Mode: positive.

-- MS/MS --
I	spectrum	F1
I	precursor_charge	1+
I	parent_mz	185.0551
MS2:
78.872|3
84.080|4
111.055|100 C5H7N2O+ loss of C2H2O3
123.856|3
126.091|4
127.123|4
139.050|6 C6H7N2O2+ loss of CH2O2
139.087|3
141.040|4
157.060|28 C6H9N2O3+ loss of CO
167.045|19 C7H7N2O3+ loss of H2O
167.081|5
179.967|3
185.056|50 precursor
Annotation: The ion is C7H9N2O4+. (p = 1.00). RT 2.4 min.

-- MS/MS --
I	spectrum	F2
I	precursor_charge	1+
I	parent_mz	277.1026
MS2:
54.006|5
84.044|100 C4H6NO+
102.055|14 C4H8NO2+
115.036|7
125.071|6 C6H9N2O+
130.050|60 C5H8NO3+
148.061|51 C5H10NO4+
149.088|6
150.810|6
160.965|7
184.074|10
195.077|14 C9H11N2O3+ loss of CH6O4
200.055|7 C8H10NO5+ loss of C2H7NO2
213.086|19 C9H13N2O4+ loss of CH2O2 + H2O
218.065|17 C8H12NO6+ loss of C2H5NO
241.081|92 C10H13N2O5+ loss of 2 H2O
259.092|95 C10H15N2O6+ loss of H2O
Annotation: Ion C10H17N2O7+, likely [M+H]+ of C10H16N2O7; structure open. Likely class: Carboxylic acids and derivatives. (p = 0.91). RT 2.2 min.
Structure candidates for C10H16N2O7 [M+H]+, most likely first: Glu-glu, NC(CCC(=O)O)C(=O)NC(CCC(=O)O)C(=O)O: 19%; .gamma.-Glutamyl-L-glutamic Acid, NC(CCC(=O)NC(CCC(=O)O)C(=O)O)C(=O)O: 4%; none of these: 77%

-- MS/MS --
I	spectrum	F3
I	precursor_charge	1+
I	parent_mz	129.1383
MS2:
55.054|3
55.935|46
57.034|5
58.029|3
58.065|5 C3H8N+ loss of C4H9N
59.930|2
69.033|3
70.958|3
72.081|19 C4H10N+ loss of C3H7N
72.937|3
82.065|2
83.049|5
83.068|8
84.044|9
84.081|100 C5H10N+ loss of C2H7N
85.028|6
86.035|16
86.079|4
87.019|13
87.077|2
87.083|4
88.968|7
100.076|3
111.055|4
112.078|3
112.112|42 C7H14N+ loss of NH3
118.968|2
129.138|25 precursor
Annotation: Ion C7H17N2+, likely [M+H]+ of C7H16N2; structure open. Likely class: Organonitrogen compounds. (p = 0.91). RT 2.5 min.
Structure candidates for C7H16N2 [M+H]+, most likely first: N'-(cyclopropylmethyl)propane-1,3-diamine, NCCCNCC1CC1: 14%; N'-[(E)-but-2-enyl]propane-1,3-diamine, CC=CCNCCCN: 8%; none of these: 78%

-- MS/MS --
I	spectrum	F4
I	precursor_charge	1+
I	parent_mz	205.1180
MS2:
70.065|7 C4H8N+
84.081|11 C5H10N+
116.070|3
116.986|4
133.017|4
142.086|100 C7H12NO2+ loss of CH5NO2
149.012|3
149.023|8
159.113|11 C7H15N2O2+ loss of CH2O2
163.075|7
177.007|5
193.006|2
195.017|4
205.118|29 precursor
Annotation: The ion is C8H17N2O4+. Likely class: Carboxylic acids and derivatives. (p = 1.00). RT 2.3 min.

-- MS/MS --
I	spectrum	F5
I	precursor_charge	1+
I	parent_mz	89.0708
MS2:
57.045|42 C2H5N2+ loss of CH4O
58.029|17 C2H4NO+ loss of CH5N
60.958|5
61.029|4
70.942|2
71.013|3
72.044|62 C3H6NO+ loss of NH3
72.081|2
89.071|100 precursor
Annotation: The ion is C3H9N2O+. (p = 1.00). RT 2.3 min.

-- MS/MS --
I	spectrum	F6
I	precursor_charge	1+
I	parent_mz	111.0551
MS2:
55.018|1
55.054|6 C4H7+ loss of CN2O
56.050|1
56.965|1
65.039|2
68.997|1
69.070|1
81.045|1
82.052|23
83.049|6
83.060|39 C4H7N2+ loss of CO
111.055|100 precursor
Annotation: Ion C5H7N2O+, likely [M+H]+ of C5H6N2O; structure open. Likely class: Azoles. (p = 0.99). RT 2.3 min.
Structure candidates for C5H6N2O [M+H]+, most likely first: Imidazole-4-acetaldehyde, O=CCc1c[nH]cn1: 41%; 1,2-dihydropyrazine-2-carbaldehyde, O=CC1C=NC=CN1: 4%; none of these: 55%

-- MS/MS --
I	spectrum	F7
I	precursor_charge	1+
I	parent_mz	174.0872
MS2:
55.935|2
56.050|2
70.065|17 C4H8N+
90.948|3
108.958|2
114.055|100 C5H8NO2+ loss of CH4N2O
127.979|2
128.034|5 C5H6NO3+ loss of CH6N2
128.070|5
130.979|4
145.990|2
148.990|7
174.087|21 precursor
Annotation: The ion is C6H12N3O3+. (p = 0.99). RT 2.6 min.
Structure candidates for C6H11N3O3 [M+H]+, most likely first: 2-oxoarginine, N=C(N)NCCCC(=O)C(=O)O: 23%; none of these: 77%

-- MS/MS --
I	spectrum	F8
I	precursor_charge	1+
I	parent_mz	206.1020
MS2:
55.935|5
58.065|7 C3H8N+
60.045|5 C2H6NO+
80.990|4
84.044|26 C4H6NO+
88.039|27 C3H6NO2+
90.948|4
94.109|3
96.004|4
96.081|4 C6H10N+
116.053|18
124.075|18 C7H10NO+ loss of CH6O4
125.960|6
142.086|41 C7H12NO2+ loss of CH2O2 + H2O
143.090|12
143.950|7
160.097|68 C7H14NO3+ loss of CH2O2
161.960|7
170.081|62 C8H12NO3+ loss of 2 H2O
177.956|11
187.941|14
188.093|18
206.102|100 precursor
Annotation: Ion C8H16NO5+, likely [M+H]+ of C8H15NO5; structure open. Likely class: Carboxylic acids and derivatives. (p = 0.96). RT 2.3 min.

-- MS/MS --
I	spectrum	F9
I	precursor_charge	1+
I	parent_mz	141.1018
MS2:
55.946|10
56.942|5
58.065|4 C3H8N+ loss of C4H5NO
60.081|5 C3H10N+ loss of C4H3NO
67.054|2 C5H7+ loss of C2H6N2O
70.065|14 C4H8N+ loss of C3H5NO
71.049|3 C4H7O+ loss of C3H6N2
72.937|8
86.060|14 C4H8NO+ loss of C3H5N
90.948|6
95.049|3 C6H7O+ loss of CH6N2
95.060|7 C5H7N2+ loss of C2H6O
96.044|6 C5H6NO+ loss of C2H7N
96.972|3
112.075|14 C6H10NO+ loss of CH3N
112.967|9
113.071|19 C5H9N2O+ loss of C2H4
113.963|13
116.972|6
117.945|5
117.980|2
123.044|2
123.055|4
123.092|5 C7H11N2+ loss of H2O
130.977|3
131.974|9
135.956|6
141.102|100 precursor
Annotation: The ion is C7H13N2O+. (p = 0.99). RT 2.6 min.

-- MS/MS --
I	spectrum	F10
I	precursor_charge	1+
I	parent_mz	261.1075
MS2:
84.044|6 C4H6NO+
111.055|100 C5H7N2O+
111.092|2
129.066|62 C5H9N2O2+
132.065|21 C5H10NO3+
144.009|3
165.102|4
207.113|4
225.123|6
243.097|31 C10H15N2O5+ loss of H2O
243.134|18
261.105|13 precursor
Annotation: Ion C10H17N2O6+, likely [M+H]+ of C10H16N2O6; structure open. (p = 0.94). RT 2.3 min.
Structure candidates for C10H16N2O6 [M+H]+, most likely first: CC1=CN(C2OC(CO)C(O)C2O)C(O)NC1=O: 48%; O=C1NCC(O)C=CN1C1OC(CO)C(O)C1O: 21%; O=C1NC(CO)C=CN1C1OC(CO)C(O)C1O: 5%; none of these: 26%

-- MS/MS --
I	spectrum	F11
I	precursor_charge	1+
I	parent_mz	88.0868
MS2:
56.050|4
57.045|5 C2H5N2+ loss of CH5N
60.044|5
70.065|12
71.060|95 C3H7N2+ loss of NH3
72.998|6
88.087|100 precursor
Annotation: Ion C3H10N3+, likely [M+H]+ of C3H9N3; structure open. (p = 0.98). RT 2.3 min.

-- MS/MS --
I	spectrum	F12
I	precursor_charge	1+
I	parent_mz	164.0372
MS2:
55.935|10
55.991|2
60.045|2
61.029|2
62.990|2
71.929|2
74.024|9 C2H4NO2+ loss of C3H6OS
76.039|14 C2H6NO2+ loss of C3H4OS
90.948|9
93.956|2
100.039|19 C4H6NO2+ loss of CH4OS
102.054|3
105.935|5
118.032|88 C4H8NOS+ loss of CH2O2
118.049|16 C4H8NO3+ loss of CH2S
123.945|5
135.946|2
136.006|6 C3H6NO3S+ loss of C2H4
146.044|14
153.955|3
164.037|100 precursor
Annotation: Ion C5H10NO3S+, likely [M+H]+ of C5H9NO3S; structure open. (p = 0.98). RT 2.0 min.
Structure candidates for C5H9NO3S [M+H]+, most likely first: 1-oxo-1,4-thiazinane-3-carboxylic acid, O=C(O)C1C[S+]([O-])CCN1: 17%; Tiopronin, CC(S)C(=O)NCC(=O)O: 16%; none of these: 67%

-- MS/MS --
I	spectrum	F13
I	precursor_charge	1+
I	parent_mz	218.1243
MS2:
56.050|4
60.056|7
70.065|5 C4H8N+
113.071|4 C5H9N2O+
116.070|7 C5H10NO2+
130.097|2
132.076|10 C4H10N3O2+ loss of C3H6N2O
138.016|8
158.092|7 C6H12N3O2+ loss of CH4N2O
159.076|4
172.097|2
175.119|100 C6H15N4O2+ loss of HNCO
190.014|2
200.128|4
201.098|20 C7H13N4O3+ loss of NH3
218.126|46 precursor
Annotation: Ion C7H16N5O3+, likely [M+H]+ of C7H15N5O3; structure open. Likely class: Carboxylic acids and derivatives. (p = 0.96). RT 2.2 min.
Structure candidates for C7H15N5O3 [M+H]+, most likely first: NC(=O)NC(CCCN=C(N)N)C(=O)O: 49%; none of these: 51%

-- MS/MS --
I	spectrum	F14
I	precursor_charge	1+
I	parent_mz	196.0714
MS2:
95.060|9 C5H7N2+
105.045|1
107.060|5 C6H7N2+ loss of C2H3NO3
122.071|11 C6H8N3+ loss of C2H2O3
123.055|1 C6H7N2O+ loss of C2H3NO2
124.087|14 C6H10N3+ loss of C2O3
133.040|9 C7H5N2O+ loss of CH5NO2
150.066|14 C7H8N3O+ loss of CH2O2
151.050|34 C7H7N2O2+ loss of CH3NO
152.082|2 C7H10N3O+ loss of CO2
168.076|9 C7H10N3O2+ loss of CO
178.062|3 C8H8N3O2+ loss of H2O
196.072|100 precursor
Annotation: Ion C8H10N3O3+, likely [M+H]+ of C8H9N3O3; structure open. Likely class: Carboxylic acids and derivatives. (p = 0.78). RT 2.3 min.

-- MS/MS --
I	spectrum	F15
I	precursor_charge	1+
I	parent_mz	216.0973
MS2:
56.050|1 C3H6N+
70.065|1 C4H8N+
73.029|1 C3H5O2+
74.060|14 C3H8NO+
81.919|1
87.056|1 C3H7N2O+
90.055|1 C3H8NO2+
102.055|1 C4H8NO2+
114.066|1 C4H8N3O+
115.050|2 C4H7N2O2+
116.070|1 C5H10NO2+
140.082|1 C6H10N3O+ loss of C2H4O3
170.092|2 C7H12N3O2+ loss of CH2O2
180.102|1
186.087|1 C7H12N3O3+ loss of CH2O
188.103|4 C7H14N3O3+ loss of CO
198.087|3 C8H12N3O3+ loss of H2O
198.112|2
216.098|100 precursor
Annotation: Tentative composition C8H14N3O4+. Likely class: Carboxylic acids and derivatives. (p = 0.90). RT 2.5 min.

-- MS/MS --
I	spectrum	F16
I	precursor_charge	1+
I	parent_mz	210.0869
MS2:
70.065|4 C4H8N+
100.917|4
136.087|35 C7H10N3+ loss of C2H2O3
147.055|18 C8H7N2O+ loss of CH5NO2
164.082|5 C8H10N3O+ loss of CH2O2
165.066|38 C8H9N2O2+ loss of CH3NO
182.092|46 C8H12N3O2+ loss of CO
192.078|5
205.179|5
210.087|100 precursor
Annotation: Ion C9H12N3O3+, likely [M+H]+ of C9H11N3O3; structure open. (p = 0.71). RT 2.5 min.

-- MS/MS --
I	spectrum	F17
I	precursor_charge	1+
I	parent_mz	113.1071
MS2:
54.034|1
55.055|8 C4H7+ loss of C2H6N2
56.050|7 C3H6N+ loss of C3H7N
57.034|1
58.065|2 C3H8N+ loss of C3H5N
67.018|1
67.054|1
68.050|4 C4H6N+ loss of C2H7N
69.033|1
69.045|1 C3H5N2+ loss of C3H8
70.029|3
70.065|19 C4H8N+ loss of C2H5N
71.940|1
72.937|3
82.065|10 C5H8N+ loss of CH5N
85.076|3 C4H9N2+ loss of C2H4
90.947|2
95.013|2
96.008|2
96.081|4 C6H10N+ loss of NH3
108.958|1
113.107|100 precursor
Annotation: Ion C6H13N2+, likely [M+H]+ of C6H12N2; structure open. (p = 0.97). RT 2.4 min.

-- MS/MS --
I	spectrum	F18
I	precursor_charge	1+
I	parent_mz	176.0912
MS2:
55.935|2
60.081|3
70.065|2
71.069|2
73.028|6 C3H5O2+
87.044|11 C4H7O2+ loss of C3H7NO2
90.055|3
98.060|10 C5H8NO+ loss of C2H6O3
112.076|3
113.079|7
116.070|14 C5H10NO2+ loss of C2H4O2
117.054|100 C5H9O3+ loss of C2H5NO
140.070|5 C7H10NO2+ loss of 2 H2O
176.092|18 precursor
Annotation: Ion C7H14NO4+, likely [M+H]+ of C7H13NO4; structure open. Likely class: Carboxylic acids and derivatives. (p = 0.97). RT 2.1 min.
Structure candidates for C7H13NO4 [M+H]+, most likely first: Spermidic acid, O=C(O)CCCNCCC(=O)O: 27%; CC(CC(=O)O)NC(C)C(=O)O: 11%; none of these: 62%

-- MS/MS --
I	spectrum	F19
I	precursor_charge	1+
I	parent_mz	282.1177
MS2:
50.001|5
60.044|11 C2H6NO+
81.033|7 C5H5O+
84.044|10 C4H6NO+
86.096|7 C5H12N+
87.981|6
100.039|12 C4H6NO2+
104.107|24 C5H14NO+
123.044|18 C7H7O2+
126.055|10 C6H8NO2+
139.039|7 C7H7O3+
139.097|7
150.055|14 C8H8NO2+
151.038|7 C8H7O3+
168.065|13 C8H10NO3+
169.049|11 C8H9O4+
186.076|93 C8H12NO4+ loss of C2H8O4
204.086|75 C8H14NO5+ loss of C2H6O3
222.097|27 C8H16NO6+ loss of C2H4O2
228.086|14 C10H14NO5+ loss of 3 H2O
240.289|7
246.097|41 C10H16NO6+ loss of 2 H2O
250.758|7
264.107|100 C10H18NO7+ loss of H2O
282.118|31 precursor
Annotation: Ion C10H20NO8+, likely [M+H]+ of C10H19NO8; structure open. (p = 0.99). RT 2.4 min.
Structure candidates for C10H19NO8 [M+H]+, most likely first: 4-acetamido-3,5,6,7,8-pentahydroxyoctanoic acid, CC(=O)NC(C(O)CC(=O)O)C(O)C(O)C(O)CO: 18%; none of these: 82%

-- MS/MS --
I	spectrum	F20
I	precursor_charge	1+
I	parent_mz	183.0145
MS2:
69.008|27 C2HN2O+
69.992|100 C2NO2+
87.019|4
88.002|3
105.033|5
111.075|7
112.014|31 C3H2N3O2+ loss of C2HNO2
112.998|4
114.029|6
123.091|5
137.054|6
140.009|50 C4H2N3O3+ loss of HNCO
155.975|3
158.020|19
183.015|41 precursor
Annotation: Tentative composition C5H3N4O4+. Another ion of the same compound would help confirm this. (p = 0.84). RT 2.1 min.

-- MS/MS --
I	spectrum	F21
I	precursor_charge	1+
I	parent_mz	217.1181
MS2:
60.081|4
70.065|23 C4H8N+
73.028|100 C3H5O2+
84.081|2
104.107|2
112.076|3
130.086|4
158.117|67 C8H16NO2+ loss of CHNO2
189.160|5
217.119|12 precursor
Annotation: Ion C9H17N2O4+, likely [M+H]+ of C9H16N2O4; structure open. Likely class: Carboxylic acids and derivatives. (p = 0.91). RT 2.3 min.
Structure candidates for C9H16N2O4 [M+H]+, most likely first: 2,5-Bis(acetylamino)pentanoic acid, CC(=O)NCCCC(NC(C)=O)C(=O)O: 41%; prolylthreonine, CC(O)C(NC(=O)C1CCCN1)C(=O)O: 7%; none of these: 52%

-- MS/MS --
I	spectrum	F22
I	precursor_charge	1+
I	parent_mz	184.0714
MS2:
55.935|2
56.920|1
65.954|1
69.970|1
86.096|3
96.044|7 C5H6NO+ loss of C2H4N2O2
114.055|6 C5H8NO2+ loss of C2H2N2O
125.000|2
138.066|39 C6H8N3O+ loss of CH2O2
140.034|3 C6H6NO3+ loss of CH4N2
140.082|3 C6H10N3O+ loss of CO2
156.077|4 C6H10N3O2+ loss of CO
160.952|2
166.061|25 C7H8N3O2+ loss of H2O
184.072|100 precursor
Annotation: Ion C7H10N3O3+, likely [M+H]+ of C7H9N3O3; structure open. (p = 0.95). RT 2.4 min.

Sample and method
Organism: Homo sapiens
Sample metadata: material: cord serum; method: LC-MS/MS positive, data-dependent MS2 setting IE2
Project: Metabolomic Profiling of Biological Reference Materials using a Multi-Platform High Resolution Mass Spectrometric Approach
Keywords: Metabolomics, Biofluid
